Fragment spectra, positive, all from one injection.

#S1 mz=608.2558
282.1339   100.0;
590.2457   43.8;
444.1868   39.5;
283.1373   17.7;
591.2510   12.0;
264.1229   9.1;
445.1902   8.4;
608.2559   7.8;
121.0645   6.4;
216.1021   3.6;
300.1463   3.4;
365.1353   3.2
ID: C26H42NO15+; most likely C26H41NO15 as [M+H]+. No structure assigned. Likely class: Organooxygen compounds. Estimated probability 0.95. Retention 0.5 min.
Annotated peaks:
121.0645 C8H9O+
264.1229 C14H18NO4+
282.1339 C14H20NO5+
444.1868 C20H30NO10+
590.2457 C26H40NO14+ (loss of H2O)
608.2559 C26H42NO15+ precursor

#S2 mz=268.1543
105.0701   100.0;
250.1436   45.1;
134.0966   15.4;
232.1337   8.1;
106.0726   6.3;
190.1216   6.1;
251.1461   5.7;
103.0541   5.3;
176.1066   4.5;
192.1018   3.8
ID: C14H22NO4+; most likely C14H21NO4 as [M+H]+. No structure assigned. Estimated probability 0.95. Retention 1.8 min.
Annotated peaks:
103.0541 C8H7+
105.0701 C8H9+
134.0966 C9H12N+
176.1066 C11H14NO+ (loss of C3H8O3)
190.1216 C12H16NO+ (loss of C2H6O3)
232.1337 C14H18NO2+ (loss of 2 H2O)
250.1436 C14H20NO3+ (loss of H2O)
Candidates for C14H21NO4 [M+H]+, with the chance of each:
CC1OC(O)C(NCCc2ccccc2)C(O)C1O (in silico), p=11%
2-methyl-6-(2-phenylethylamino)oxane-3,4,5-triol, CC1OC(NCCc2ccccc2)C(O)C(O)C1O, p=5%
something else, p=84%

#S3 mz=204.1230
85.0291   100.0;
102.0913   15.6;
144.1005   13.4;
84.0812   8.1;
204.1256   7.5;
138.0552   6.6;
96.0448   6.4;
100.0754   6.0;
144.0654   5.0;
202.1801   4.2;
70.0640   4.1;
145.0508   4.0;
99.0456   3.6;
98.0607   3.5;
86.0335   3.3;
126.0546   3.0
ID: [M]+ of C9H18NO4: Acetylcarnitine, CC(=O)OC(CC(=O)O)C[N+](C)(C)C. Estimated probability 0.93. Retention 0.3 min.
Annotated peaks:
84.0812 C5H10N+
85.0291 C4H5O2+ acylcarnitine marker
96.0448 C5H6NO+
100.0754 C5H10NO+
102.0913 C5H12NO+
138.0552 C7H8NO2+ (loss of C2H10O2)
144.0654 C6H10NO3+ (loss of C3H8O)
204.1256 C9H18NO4+ precursor
Candidates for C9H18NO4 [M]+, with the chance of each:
Acetylcarnitine, CC(=O)OC(CC(=O)O)C[N+](C)(C)C, p=93%
something else, p=7%

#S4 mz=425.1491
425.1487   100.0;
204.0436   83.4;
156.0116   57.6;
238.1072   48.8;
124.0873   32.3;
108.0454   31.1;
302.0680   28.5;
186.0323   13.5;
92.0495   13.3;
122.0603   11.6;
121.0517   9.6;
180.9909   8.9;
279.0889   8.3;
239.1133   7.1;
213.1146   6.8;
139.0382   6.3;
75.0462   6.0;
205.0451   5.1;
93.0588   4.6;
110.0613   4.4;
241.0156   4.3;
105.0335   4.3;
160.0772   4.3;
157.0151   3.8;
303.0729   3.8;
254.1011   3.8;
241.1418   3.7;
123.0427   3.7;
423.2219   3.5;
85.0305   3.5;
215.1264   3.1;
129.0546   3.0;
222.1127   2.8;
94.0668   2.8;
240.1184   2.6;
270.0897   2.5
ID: C18H25N4O6S+; most likely C18H24N4O6S as [M+H]+. No structure assigned. Estimated probability 0.91. Retention 2.6 min.
Annotated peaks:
92.0495 C6H6N+
105.0335 C7H5O+
108.0454 C6H6NO+
121.0517 C5H5N4+
122.0603 C7H8NO+
124.0873 C6H10N3+
156.0116 C6H6NO2S+
180.9909 C3H5N2O5S+
186.0323 C6H8N3O2S+
213.1146 C12H13N4+
238.1072 C12H16NO4+
425.1487 C18H25N4O6S+ precursor
Candidates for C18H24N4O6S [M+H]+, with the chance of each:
Cc1cc(C)nc(NS(=O)(=O)c2ccc(NC3OC(C)C(O)C(O)C3O)cc2)n1 (in silico), p=22%
something else, p=78%

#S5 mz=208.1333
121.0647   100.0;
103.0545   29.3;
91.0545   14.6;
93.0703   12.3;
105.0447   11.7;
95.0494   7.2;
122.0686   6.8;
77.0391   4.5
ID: Ion formula C12H18NO2+; adduct and structure open. Estimated probability 1.00. Retention 0.4 min.
Annotated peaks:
77.0391 C6H5+
91.0545 C7H7+
93.0703 C7H9+
95.0494 C6H7O+
103.0545 C8H7+
121.0647 C8H9O+ (loss of C4H9NO)

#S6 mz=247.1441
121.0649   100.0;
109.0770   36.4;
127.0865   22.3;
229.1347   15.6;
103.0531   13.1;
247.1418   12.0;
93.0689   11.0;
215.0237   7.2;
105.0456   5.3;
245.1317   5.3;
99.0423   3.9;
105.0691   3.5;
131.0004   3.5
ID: Ion formula C14H19N2O2+; adduct and structure open. Estimated probability 0.98. Retention 2.5 min.
Annotated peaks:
105.0456 C6H5N2+
109.0770 C6H9N2+
121.0649 C8H9O+
127.0865 C6H11N2O+
229.1347 C14H17N2O+ (loss of H2O)
247.1418 C14H19N2O2+ precursor

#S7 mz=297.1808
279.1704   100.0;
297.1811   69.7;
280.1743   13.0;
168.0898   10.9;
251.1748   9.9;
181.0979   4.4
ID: Ion formula C15H25N2O4+; adduct and structure open. Estimated probability 0.99. Retention 2.8 min.
Annotated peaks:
168.0898 C8H12N2O2+•
181.0979 C9H13N2O2+
251.1748 C14H23N2O2+ (loss of CH2O2)
279.1704 C15H23N2O3+ (loss of H2O)
297.1811 C15H25N2O4+ precursor

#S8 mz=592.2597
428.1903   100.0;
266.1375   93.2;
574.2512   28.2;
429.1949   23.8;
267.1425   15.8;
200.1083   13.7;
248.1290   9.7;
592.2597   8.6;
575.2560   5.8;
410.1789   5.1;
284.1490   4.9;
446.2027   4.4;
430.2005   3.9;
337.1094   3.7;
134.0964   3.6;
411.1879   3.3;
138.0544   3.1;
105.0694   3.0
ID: C26H42NO14+; most likely C26H41NO14 as [M+H]+. No structure assigned. Likely class: Organooxygen compounds. Estimated probability 0.98. Retention 0.7 min.
Annotated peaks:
200.1083 C13H14NO+
248.1290 C14H18NO3+
266.1375 C14H20NO4+
284.1490 C14H22NO5+
428.1903 C20H30NO9+
446.2027 C20H32NO10+
574.2512 C26H40NO13+ (loss of H2O)
592.2597 C26H42NO14+ precursor

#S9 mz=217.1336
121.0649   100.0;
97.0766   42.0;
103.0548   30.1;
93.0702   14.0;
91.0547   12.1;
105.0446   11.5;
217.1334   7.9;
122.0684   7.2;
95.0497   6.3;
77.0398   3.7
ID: Ion formula C13H17N2O+; adduct and structure open. Estimated probability 0.98. Retention 2.4 min.
Annotated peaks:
91.0547 C7H7+
93.0702 C7H9+
95.0497 C6H7O+
97.0766 C5H9N2+
103.0548 C8H7+
105.0446 C6H5N2+
121.0649 C8H9O+ (loss of C5H8N2)
217.1334 C13H17N2O+ precursor

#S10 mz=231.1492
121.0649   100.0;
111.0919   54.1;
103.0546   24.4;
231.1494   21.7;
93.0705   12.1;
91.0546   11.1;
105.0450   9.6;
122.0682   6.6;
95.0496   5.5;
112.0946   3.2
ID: Ion formula C14H19N2O+; adduct and structure open. Estimated probability 0.99. Retention 2.7 min.
Annotated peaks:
91.0546 C7H7+
93.0705 C7H9+
95.0496 C6H7O+
103.0546 C8H7+
105.0450 C6H5N2+
111.0919 C6H11N2+
121.0649 C8H9O+
231.1494 C14H19N2O+ precursor

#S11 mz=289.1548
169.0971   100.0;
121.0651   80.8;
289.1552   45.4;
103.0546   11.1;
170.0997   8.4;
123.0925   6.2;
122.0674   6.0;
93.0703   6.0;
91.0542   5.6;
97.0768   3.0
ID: Formula only (level 4): C16H20N2O3, [M+H]+. Retention 2.5 min.
Annotated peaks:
91.0542 C7H7+
93.0703 C7H9+
103.0546 C8H7+
121.0651 C8H9O+
123.0925 C7H11N2+
169.0971 C8H13N2O2+
289.1552 C16H21N2O3+ precursor

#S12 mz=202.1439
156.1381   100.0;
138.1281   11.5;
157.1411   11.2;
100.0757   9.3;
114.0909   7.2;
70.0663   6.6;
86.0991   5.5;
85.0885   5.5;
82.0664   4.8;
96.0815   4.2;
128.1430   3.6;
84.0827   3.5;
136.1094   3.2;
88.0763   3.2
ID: Level 3: related to the [M+H]+ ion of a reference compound, CC(C)CC(NCCCCCC(=O)O)C(=O)O, with -C2H4O (-44.0262 Da). Ion C10H20NO3+, neutral C10H19NO3. The scaffold is a hypothesis. Retention 0.5 min.
Annotated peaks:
88.0763 C4H10NO+
96.0815 C6H10N+
114.0909 C6H12NO+ (loss of C4H8O2)
138.1281 C9H16N+ (loss of CH2O2 + H2O)
156.1381 C9H18NO+ (loss of CH2O2)

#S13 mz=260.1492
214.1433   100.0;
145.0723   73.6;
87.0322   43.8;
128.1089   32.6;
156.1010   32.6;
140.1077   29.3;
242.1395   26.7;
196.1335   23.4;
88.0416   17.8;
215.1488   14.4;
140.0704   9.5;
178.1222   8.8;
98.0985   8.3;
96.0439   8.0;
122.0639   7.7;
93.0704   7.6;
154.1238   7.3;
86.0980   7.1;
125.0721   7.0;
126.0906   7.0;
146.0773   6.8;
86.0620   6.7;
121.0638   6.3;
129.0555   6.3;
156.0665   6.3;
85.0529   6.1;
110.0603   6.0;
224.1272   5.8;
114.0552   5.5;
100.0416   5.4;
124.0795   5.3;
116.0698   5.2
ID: Ion formula C12H22NO5+; adduct and structure open. Estimated probability 1.00. Retention 0.5 min.
Annotated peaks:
93.0704 C7H9+
96.0439 C5H6NO+
110.0603 C6H8NO+
114.0552 C5H8NO2+
116.0698 C5H10NO2+
126.0906 C7H12NO+
129.0555 C6H9O3+
140.0704 C7H10NO2+
140.1077 C8H14NO+
156.0665 C7H10NO3+
178.1222 C11H16NO+ (loss of CH6O4)
196.1335 C11H18NO2+ (loss of CH2O2 + H2O)
214.1433 C11H20NO3+ (loss of CH2O2)
224.1272 C12H18NO3+ (loss of 2 H2O)
242.1395 C12H20NO4+ (loss of H2O)

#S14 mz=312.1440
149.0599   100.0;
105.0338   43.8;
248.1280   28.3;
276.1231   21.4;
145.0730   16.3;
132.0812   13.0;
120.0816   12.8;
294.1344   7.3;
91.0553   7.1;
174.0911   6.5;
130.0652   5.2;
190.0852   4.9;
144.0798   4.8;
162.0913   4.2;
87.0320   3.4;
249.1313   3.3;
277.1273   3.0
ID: C15H22NO6+; most likely C15H21NO6 as [M+H]+. No structure assigned. Estimated probability 0.90. Retention 0.9 min.
Annotated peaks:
91.0553 C7H7+
105.0338 C7H5O+
120.0816 C8H10N+
130.0652 C9H8N+
132.0812 C9H10N+
149.0599 C9H9O2+
162.0913 C10H12NO+
174.0911 C11H12NO+
248.1280 C14H18NO3+ (loss of CH2O2 + H2O)
276.1231 C15H18NO4+ (loss of 2 H2O)
294.1344 C15H20NO5+ (loss of H2O)

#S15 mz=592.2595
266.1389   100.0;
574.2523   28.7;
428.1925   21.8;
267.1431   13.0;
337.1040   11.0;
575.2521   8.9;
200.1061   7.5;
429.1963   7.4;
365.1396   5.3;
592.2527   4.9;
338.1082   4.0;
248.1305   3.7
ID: C26H42NO14+; most likely C26H41NO14 as [M+H]+. No structure assigned. Likely class: Organooxygen compounds. Estimated probability 0.99. Retention 1.4 min.
Annotated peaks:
200.1061 C13H14NO+
266.1389 C14H20NO4+
428.1925 C20H30NO9+
574.2523 C26H40NO13+ (loss of H2O)

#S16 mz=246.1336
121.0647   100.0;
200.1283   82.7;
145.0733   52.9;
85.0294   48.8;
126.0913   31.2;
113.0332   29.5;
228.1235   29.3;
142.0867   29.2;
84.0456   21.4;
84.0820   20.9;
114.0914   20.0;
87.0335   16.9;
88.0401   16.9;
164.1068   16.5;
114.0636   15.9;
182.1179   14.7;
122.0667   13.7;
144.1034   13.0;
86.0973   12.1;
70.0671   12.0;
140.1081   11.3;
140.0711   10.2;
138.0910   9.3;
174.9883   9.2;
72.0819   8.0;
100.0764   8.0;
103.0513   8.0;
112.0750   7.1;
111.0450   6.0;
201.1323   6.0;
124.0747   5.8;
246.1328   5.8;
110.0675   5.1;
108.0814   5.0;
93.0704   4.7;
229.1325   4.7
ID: CAR 4:1;O, C11H19NO5, [M+H]+; acylcarnitine by its class-specific fragments. Retention 0.4 min.
Annotated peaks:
85.0294 C4H5O2+
86.0973 C5H12N+
88.0401 C3H6NO2+
93.0704 C7H9+
100.0764 C5H10NO+
108.0814 C7H10N+
111.0450 C6H7O2+
112.0750 C6H10NO+
114.0914 C6H12NO+
121.0647 C8H9O+
126.0913 C7H12NO+
138.0910 C8H12NO+
140.0711 C7H10NO2+
140.1081 C8H14NO+
142.0867 C7H12NO2+
164.1068 C10H14NO+ (loss of CH6O4)
182.1179 C10H16NO2+ (loss of CH2O2 + H2O)
200.1283 C10H18NO3+ (loss of CH2O2)
228.1235 C11H18NO4+ (loss of H2O)
246.1328 C11H20NO5+ precursor

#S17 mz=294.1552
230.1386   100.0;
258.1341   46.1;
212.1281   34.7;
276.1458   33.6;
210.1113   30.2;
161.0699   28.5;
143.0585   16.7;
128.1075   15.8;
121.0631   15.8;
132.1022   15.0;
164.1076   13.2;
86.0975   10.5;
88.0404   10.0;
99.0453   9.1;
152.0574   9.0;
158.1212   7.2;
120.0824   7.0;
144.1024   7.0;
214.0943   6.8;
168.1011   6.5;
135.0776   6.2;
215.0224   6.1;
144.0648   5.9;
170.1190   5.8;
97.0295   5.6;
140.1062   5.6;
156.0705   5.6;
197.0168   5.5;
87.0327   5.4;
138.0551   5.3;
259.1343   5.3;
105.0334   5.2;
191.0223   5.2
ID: C12H24NO7+; most likely C12H23NO7 as [M+H]+. No structure assigned. Estimated probability 0.96. Retention 0.4 min.
Annotated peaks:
88.0404 C3H6NO2+
105.0334 C7H5O+
128.1075 C7H14NO+
132.1022 C6H14NO2+
138.0551 C7H8NO2+
140.1062 C8H14NO+
144.1024 C7H14NO2+
164.1076 C10H14NO+
168.1011 C9H14NO2+
212.1281 C11H18NO3+ (loss of CH6O4)
230.1386 C11H20NO4+ (loss of CH2O2 + H2O)
258.1341 C12H20NO5+ (loss of 2 H2O)
276.1458 C12H22NO6+ (loss of H2O)

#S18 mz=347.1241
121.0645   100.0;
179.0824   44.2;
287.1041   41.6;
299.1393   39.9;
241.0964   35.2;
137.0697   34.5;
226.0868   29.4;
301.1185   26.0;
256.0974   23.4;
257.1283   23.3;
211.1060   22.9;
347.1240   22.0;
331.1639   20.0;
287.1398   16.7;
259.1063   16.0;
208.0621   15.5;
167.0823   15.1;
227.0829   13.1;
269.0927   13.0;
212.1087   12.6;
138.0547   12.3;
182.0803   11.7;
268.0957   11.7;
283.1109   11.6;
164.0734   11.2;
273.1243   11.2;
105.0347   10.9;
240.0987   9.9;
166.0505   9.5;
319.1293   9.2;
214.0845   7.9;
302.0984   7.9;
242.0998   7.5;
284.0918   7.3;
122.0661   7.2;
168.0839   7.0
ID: Ion formula probably C17H19N2O6+. Estimated probability 0.78. Retention 2.8 min.
Annotated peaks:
121.0645 C8H9O+
138.0547 C7H8NO2+
166.0505 C8H8NO3+
167.0823 C8H11N2O2+
179.0824 C9H11N2O2+
182.0803 C9H12NO3+
208.0621 C13H8N2O+•
226.0868 C14H12NO2+
227.0829 C13H11N2O2+
241.0964 C14H13N2O2+
256.0974 C15H14NO3+ (loss of C2H5NO3)
257.1283 C15H17N2O2+ (loss of C2H2O4)
268.0957 C16H14NO3+ (loss of CH5NO3)
269.0927 C15H13N2O3+ (loss of C2H6O3)
273.1243 C15H17N2O3+ (loss of C2H2O3)
284.0918 C16H14NO4+ (loss of CH5NO2)
287.1041 C15H15N2O4+ (loss of C2H4O2)
301.1185 C16H17N2O4+ (loss of CH2O2)
319.1293 C16H19N2O5+ (loss of CO)
347.1240 C17H19N2O6+ precursor

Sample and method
Species: Homo sapiens
Instrument: maXis
Preparation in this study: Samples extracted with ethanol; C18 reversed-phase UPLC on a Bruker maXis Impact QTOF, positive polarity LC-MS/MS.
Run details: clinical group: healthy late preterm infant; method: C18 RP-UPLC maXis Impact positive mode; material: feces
